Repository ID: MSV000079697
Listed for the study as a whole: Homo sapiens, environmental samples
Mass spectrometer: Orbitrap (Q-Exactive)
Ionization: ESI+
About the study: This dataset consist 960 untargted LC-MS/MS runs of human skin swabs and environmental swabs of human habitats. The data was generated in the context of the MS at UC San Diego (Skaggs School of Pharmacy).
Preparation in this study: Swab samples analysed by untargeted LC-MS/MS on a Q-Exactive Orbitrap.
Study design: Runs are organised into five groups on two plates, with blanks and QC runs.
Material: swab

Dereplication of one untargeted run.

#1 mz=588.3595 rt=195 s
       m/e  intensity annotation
   83.0860          7   C6H11+
   87.0447          7  C4H7O2+
   89.0602         40  C4H9O2+
   93.0712          2
   95.0868          3
   96.0814          3
   97.0661          2
   99.0445          4  C5H7O2+
  103.0766          2
  111.0807          4
  114.0916         26
  121.0664          2
  123.0818          2
  125.0977          2
  131.0718          2
  133.0859         22
  137.0976          2
  175.0984          3
  177.1124          6 C8H17O4+
  183.1014          8 C10H15O3+
  201.1120        100 C10H17O4+
  202.1155         13
  209.1649          4
  215.1275          7 C11H19O4+
  227.1311          3
  227.1788          2
  228.1588          6 C12H22NO3+
  245.1379         20 C12H21O5+
  246.1450          2
  289.1642         17 C14H25O6+
  290.1682          3
  333.1910          5
  341.2422          3
  377.2176          3
  553.3212          6 C26H49O12+
  554.3323          2
Result: Ion formula C26H54NO13+; adduct and structure open.

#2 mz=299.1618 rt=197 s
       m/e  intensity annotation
   76.0399          1
   79.0547          1
   81.0705          2
   83.0861         33   C6H11+
   84.0893          2
   85.0654          1
   93.0704          2
   95.0497          1
   95.0861          3
   97.0652          1
   98.9846         21   H4O4P+
   99.0444          3
  101.0965         56  C6H13O+
  102.0997          5
  107.0494          6
  107.0859          2
  109.0649          2
  109.1015          2
  111.0443          1
  111.0808          1
  114.0916          2
  116.0706          1
  121.0647          1
  121.1013          2
  123.0441          1
  124.9999          6
  125.0963          2
  133.0647          1
  137.0966          1
  139.1116          1
  143.0104         17 C2H8O5P+
  199.0729        100 C6H16O5P+
  200.0764          9
  225.0890          1
  243.0988          3 C8H20O6P+
  299.1616         33 C12H28O6P+ precursor
Result: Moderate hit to Bis(2-butoxyethyl) hydrogen phosphate, CCCCOCCOP(=O)(O)OCCOCCCC; C12H27O6P as [M+H]+. The formula is firmer than the structure.

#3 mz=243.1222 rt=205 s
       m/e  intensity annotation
   79.0549         10    C6H7+
   81.0704         23    C6H9+
   83.0861         24   C6H11+
   85.0660          5
   93.0703         13    C7H9+
   95.0505          6
   95.0860         15   C7H11+
   97.0652          7   C6H9O+
   97.1016         78   C7H13+
   98.1057          6
   99.0454          6
  101.0611          6
  105.0701          7    C8H9+
  107.0858         25   C8H11+
  109.1015         15   C8H13+
  111.0810          7  C7H11O+
  119.0870          6
  121.1015          8   C9H13+
  123.0808         10  C8H11O+
  123.1170          9   C9H15+
  125.0962        100  C8H13O+
  126.0996          9
  133.1011          8
  135.0804         10  C9H11O+
  143.1066          9 C8H15O2+
  153.0910         11 C9H13O2+
  163.1115          7 C11H15O+
  170.1172         19
  171.1015         18 C9H15O3+
  189.1121         91 C9H17O4+
  189.1666          6
  190.1152          9
  196.1720          6
  198.1855          9
  226.1796         17
  227.1272         29
Result: Ion formula C12H19O5+; adduct and structure open.

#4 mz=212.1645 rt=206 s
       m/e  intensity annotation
   79.0548          7    C6H7+
   81.0704         24    C6H9+
   83.0861         33   C6H11+
   85.0653          5   C5H9O+
   86.0605          4  C4H8NO+
   93.0703         25    C7H9+
   95.0859         13   C7H11+
   97.0652         13   C6H9O+
   97.1015          6   C7H13+
  100.0760          8 C5H10NO+
  107.0858         22   C8H11+
  109.1014         10   C8H13+
  110.0969          4  C7H12N+
  111.0807         15  C7H11O+
  114.0916          8 C6H12NO+
  121.1013         17   C9H13+
  123.1169          5   C9H15+
  125.0961          5  C8H13O+
  125.1325          4   C9H17+
  128.1070          3 C7H14NO+
  133.1013          4
  135.1167          7  C10H15+
  137.0960          4  C9H13O+
  149.0595          4
  149.1324         59  C11H17+
  150.1358          8
  153.0908          8 C9H13O2+
  159.1168          9  C12H15+
  166.1589         71 C11H20N+
  167.1429         21 C11H19O+
  167.1623          9
  177.1273          7 C12H17O+
  184.1694         16 C11H22NO+
  194.1538          8 C12H20NO+
  195.1377          4 C12H19O2+
  212.1643        100 C12H22NO2+ precursor
Result: Ion formula C12H22NO2+; adduct and structure open.

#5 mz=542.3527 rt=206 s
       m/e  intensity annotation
   79.0556          3
   80.0556          3
   81.0704          4
   87.0446          9  C4H7O2+
   89.0602         37  C4H9O2+
   93.0703          4    C7H9+
   96.0813          5
   97.0662          3
   97.1016          6   C7H13+
   99.0444          6  C5H7O2+
  103.0768          3
  107.0858          5   C8H11+
  109.0662          3
  109.1028          3
  114.0916         41
  115.0963          3
  123.0817          3
  125.0961         10  C8H13O+
  133.0861         20
  135.0822          3
  177.1118          5 C8H17O4+
  189.1145          3
  197.1176          3
  209.1656          5
  215.0988          3
  215.1277        100 C11H19O4+
  216.1311         29
  228.1629          8
  259.1538         13 C13H23O5+
  260.1569          4
  303.1802         10
  304.1885          3
  341.2490          3
  347.2060          4
  479.2950          6
  480.2980          3
Result: Ion formula C25H52NO11+; adduct and structure open.

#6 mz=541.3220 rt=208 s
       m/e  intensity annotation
   79.0554          2
   80.0550          3
   81.0704          3
   83.0861          2
   87.0446          9  C4H7O2+
   89.0602         42  C4H9O2+
   93.0712          2
   95.0498          2
   96.0810          2
   97.0653          2
   97.1016          7   C7H13+
   99.0444          4  C5H7O2+
  102.0680          3
  107.0858          4   C8H11+
  109.0662          2
  109.1017          3
  114.0916         24
  124.0823          2
  125.0963          9  C8H13O+
  133.0860         25
  135.0805          3
  146.0954          2
  153.0912          2
  177.1120          6 C8H17O4+
  189.1140          3
  197.1174          3
  209.1655          3
  215.1277        100 C11H19O4+
  216.1310         14
  221.1412          2
  228.1597          4
  259.1536         14 C13H23O5+
  260.1571          3
  303.1796         10 C15H27O6+
  341.2419          3
  347.2049          4
Result: C25H49O12+; most likely C25H48O12 as [M+H]+. No structure assigned.
Possible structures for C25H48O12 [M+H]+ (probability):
O=C(CCCCCCCC(=O)OCCOCCOCCOCCO)OCCOCCOCCOCCO (in silico), p=9%
O=C(O)CCCCCCCC(=O)OCCOCCOCCOCCOCCOCCOCCOCCO (in silico), p=7%
other, p=84%

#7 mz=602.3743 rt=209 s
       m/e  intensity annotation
   79.0549          1
   83.0861          2
   87.0446          4
   89.0602         23  C4H9O2+
   90.0633          1
   97.1016          5   C7H13+
   99.0444          2
  107.0858          3
  114.0916          6
  125.0962          6  C8H13O+
  133.0860         13
  177.1121          3
  189.1122          2
  197.1170          3
  215.1277        100 C11H19O4+
  216.1310         14
  228.1588          1
  241.1432          2
  259.1538         16 C13H23O5+
  260.1573          2
  303.1799         11 C15H27O6+
  304.1829          2
  347.2062          5
  391.2322          2
  435.2573          2
  479.2836          1
  567.3369          5 C27H51O12+
  568.3408          2
Result: C27H56NO13+; most likely C27H52O13 as [M+NH4]+. No structure assigned.
Possible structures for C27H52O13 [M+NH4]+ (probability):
O=C(O)CCCCCCCC(=O)OCCOCCOCCOCCOCCOCCOCCOCCOCCO (in silico), p=15%
O=C(CCCCCCCC(=O)OCCOCCOCCOCCOCCO)OCCOCCOCCOCCO (in silico), p=7%
other, p=78%

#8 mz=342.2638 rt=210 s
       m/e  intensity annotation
   76.0400         24 C2H6NO2+
   79.0548         14    C6H7+
   81.0705         52    C6H9+
   83.0497         18   C5H7O+
   83.0860         16   C6H11+
   93.0704         27    C7H9+
   95.0496         16   C6H7O+
   95.0860         56   C7H11+
   99.0447         17  C5H7O2+
  105.0702         21    C8H9+
  107.0859         32   C8H11+
  109.0651         17   C7H9O+
  109.1015         49   C8H13+
  111.0808         17  C7H11O+
  114.0916         33 C6H12NO+
  119.0858         20   C9H11+
  121.1013         23   C9H13+
  123.0809         22  C8H11O+
  123.1170         34   C9H15+
  125.0963         30  C8H13O+
  133.1011         21
  135.0805         16  C9H11O+
  137.0961         22  C9H13O+
  140.1434         15  C9H18N+
  145.1011         21  C11H13+
  147.1167         15  C11H15+
  149.0960         22 C10H13O+
  159.1169         16  C12H15+
  161.0959         15 C11H13O+
  163.0753         17 C10H11O2+
  172.1329         20 C9H18NO2+
  181.0496         36
  233.1935         15
  251.2003         34 C16H27O2+
  326.2330         23 C18H32NO4+
  342.2637        100 C19H36NO4+ precursor
Result: Tentative composition C19H36NO4+.

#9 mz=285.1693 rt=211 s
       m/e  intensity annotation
   79.0548         11    C6H7+
   81.0705         64    C6H9+
   83.0497          7   C5H7O+
   83.0861         13   C6H11+
   85.0653          8   C5H9O+
   91.0547         17    C7H7+
   93.0703         15    C7H9+
   95.0496          8   C6H7O+
   95.0860         24   C7H11+
   97.0652         12   C6H9O+
   99.0808          7  C6H11O+
  101.0601          6  C5H9O2+
  105.0702         28    C8H9+
  107.0859         22   C8H11+
  109.0651         13   C7H9O+
  109.1016          7   C8H13+
  111.0807          6  C7H11O+
  119.0857         27   C9H11+
  121.1013         25   C9H13+
  123.0804         10  C8H11O+
  123.1170         36   C9H15+
  133.1012          8
  135.0805          7  C9H11O+
  147.1168        100  C11H15+
  148.1201         14
  157.1008          6  C12H13+
  165.1273         43 C11H17O+
  166.1310          8
  175.1115          6 C12H15O+
  180.1745         16
  226.1799         54
  229.1425          8
  231.1381          6 C15H19O2+
  267.1577          8
  269.1862         14
  285.1687         50 C15H25O5+ precursor
Result: C15H25O5+; most likely C15H24O5 as [M+H]+. No structure assigned.

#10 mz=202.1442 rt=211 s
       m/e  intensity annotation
   76.0399        100 C2H6NO2+
   76.0763         13 C3H10NO+
   77.0438          2
   81.0705          7    C6H9+
   83.0868          2
   91.0554          2
   93.0712          2
   95.0869          3
  101.0609          2
  105.0701          5    C8H9+
  107.0870          3
  109.0651          6   C7H9O+
  109.1014         16   C8H13+
  111.0455          2
  117.0713          2
  119.0857          6   C9H11+
  121.1027          2
  127.1118         41 C8H15O+ (piece *C(=O)CCCCCCC)
  128.1155          5
  131.0869          3
  133.1029          3
  139.1133          2
  143.0858          5
  145.1010          6
  147.0822          3
  147.1186          3
  157.1011          6
  159.1184          3
  161.0838          7
  161.0979          4
  175.1138          2
  175.1501          2
  179.0942          2
  184.1724          3
  185.0975          2
  185.1324          5
Result: [M+H]+, C10H19NO3, C(NC(=O)CCCCCCC)C(=O)O, Capryloylglycine [level 2]

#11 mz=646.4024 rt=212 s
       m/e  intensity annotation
   79.0547          1
   81.0704          1
   83.0859          2
   87.0446          4
   89.0602         27  C4H9O2+
   90.0634          1
   93.0703          1
   97.1016          5   C7H13+
   99.0444          2
  107.0857          2
  114.0916          5
  125.0962          6  C8H13O+
  131.0701          1
  133.0860         17
  134.0892          1
  135.0808          1
  177.1122          4 C8H17O4+
  189.1118          2
  197.1169          3
  215.1277        100 C11H19O4+
  216.1310         14
  228.1593          1
  241.1433          2
  259.1537         17 C13H23O5+
  260.1572          3
  303.1798         12 C15H27O6+
  304.1836          3
  347.2059          6 C17H31O7+
  348.2104          1
  391.2327          2
  435.2581          2
  479.2848          1
  611.3634          4 C29H55O13+
  612.3666          1
  646.4097          1
Result: C29H60NO14+; most likely C29H56O14 as [M+NH4]+. No structure assigned.
Possible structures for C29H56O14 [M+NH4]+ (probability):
O=C(O)CCCCCCCC(=O)OCCOCCOCCOCCOCCOCCOCCOCCOCCOCCO (in silico), p=16%
other, p=84%

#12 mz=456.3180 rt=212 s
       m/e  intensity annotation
   79.0549          5    C6H7+
   81.0705         10    C6H9+
   83.0497          4   C5H7O+
   87.0446          6  C4H7O2+
   89.0602         45  C4H9O2+
   93.0703         10    C7H9+
   95.0495          4
   95.0861          7   C7H11+
   97.0652          8   C6H9O+
   97.1016          4   C7H13+
   99.0444          7  C5H7O2+
  107.0858          5   C8H11+
  109.1015          4   C8H13+
  114.0916         37
  119.0856          4
  121.1013         20   C9H13+
  123.0805          4  C8H11O+
  125.0963          7  C8H13O+
  131.0704          6 C6H11O3+
  133.0859         26
  139.1117         38  C9H15O+
  140.1156          4
  149.0962          4
  157.1221          5 C9H17O2+
  177.1121          8 C8H17O4+
  183.1379        100 C11H19O2+
  184.1415         13
  189.1120          5 C9H17O4+
  201.1481         16 C11H21O3+
  228.1595          5 C12H22NO3+
  245.1742         13 C13H25O4+
  289.2008          7
  333.2272          5
  421.2795         23 C21H41O8+
  422.2824          7
  439.2914          5 C21H43O9+
Result: Ion formula C21H46NO9+; adduct and structure open.
